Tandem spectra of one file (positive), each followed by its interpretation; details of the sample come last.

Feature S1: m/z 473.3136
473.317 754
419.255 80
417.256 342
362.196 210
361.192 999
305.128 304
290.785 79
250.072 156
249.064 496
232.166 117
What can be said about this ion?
C29H46O3P+; most likely C29H45O3P as [M+H]+. No structure assigned. Class: Benzene and substituted derivatives. Elutes at 8.5 min.
Assigned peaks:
473.317: precursor
417.256: C25H38O3P+ loss of C4H8
361.192: C21H30O3P+
305.128: C17H22O3P+
Ranked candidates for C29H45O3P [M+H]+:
CC(C)(C)c1ccc(OP(C)(=O)Oc2ccc(C(C)(C)C)cc2C(C)(C)C)c(C(C)(C)C)c1, p=0.25
bis(2,4-ditert-butylphenyl) methyl phosphite, COP(Oc1ccc(C(C)(C)C)cc1C(C)(C)C)Oc1ccc(C(C)(C)C)cc1C(C)(C)C, p=0.14
Cc1cc(C(C)(C)C)c(OP(O)Oc2ccc(C(C)(C)C)cc2C(C)(C)C)c(C(C)(C)C)c1, p=0.11
something else, p=0.50

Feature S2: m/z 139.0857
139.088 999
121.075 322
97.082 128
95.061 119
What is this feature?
C7H11N2O+; most likely C7H10N2O as [M+H]+. No structure assigned. Elutes at 4.2 min.
Assigned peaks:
139.088: precursor
121.075: C7H9N2+ loss of H2O
95.061: C5H7N2+ loss of C2H4O
Ranked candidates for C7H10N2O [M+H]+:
4-(2,3-dihydrofuran-2-yl)-2,3-dihydro-1H-pyrazole, C1=COC(C2=CNNC2)C1, p=0.37
3-(1H-imidazol-2-yl)but-2-en-1-ol, CC(=CCO)c1ncc[nH]1, p=0.06
2-methyl-6,7-dihydro-5H-pyrrolo[1,2-a]imidazol-6-ol, Cc1cn2c(n1)CC(O)C2, p=0.05
something else, p=0.52

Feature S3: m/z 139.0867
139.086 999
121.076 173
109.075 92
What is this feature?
C7H11N2O+; most likely C7H10N2O as [M+H]+. No structure assigned. Elutes at 1.4 min.
Assigned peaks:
139.086: precursor
121.076: C7H9N2+ loss of H2O
109.075: C6H9N2+ loss of CH2O

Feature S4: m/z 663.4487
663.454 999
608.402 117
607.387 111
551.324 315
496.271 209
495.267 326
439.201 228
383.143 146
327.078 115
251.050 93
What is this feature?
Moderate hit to Tris(2,4-di-tert-butylphenyl)phosphate, C(C)(C)(C)c1ccc(OP(=O)(Oc2ccc(C(C)(C)C)cc2C(C)(C)C)Oc2ccc(C(C)(C)C)cc2C(C)(C)C)c(C(C)(C)C)c1; C42H63O4P as [M+H]+. The formula is firmer than the structure. Compound class: Organic acids and derivatives / Organic phosphoric acids and derivatives. Elutes at 9.3 min.
Assigned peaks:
663.454: precursor
607.387: C38H56O4P+ loss of C4H8
495.267: C30H40O4P+
439.201: C26H32O4P+
383.143: C22H24O4P+

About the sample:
Instrument: maXis
This injection: run type: blank
Project: Staphylococcus healthy skin isolates
Repository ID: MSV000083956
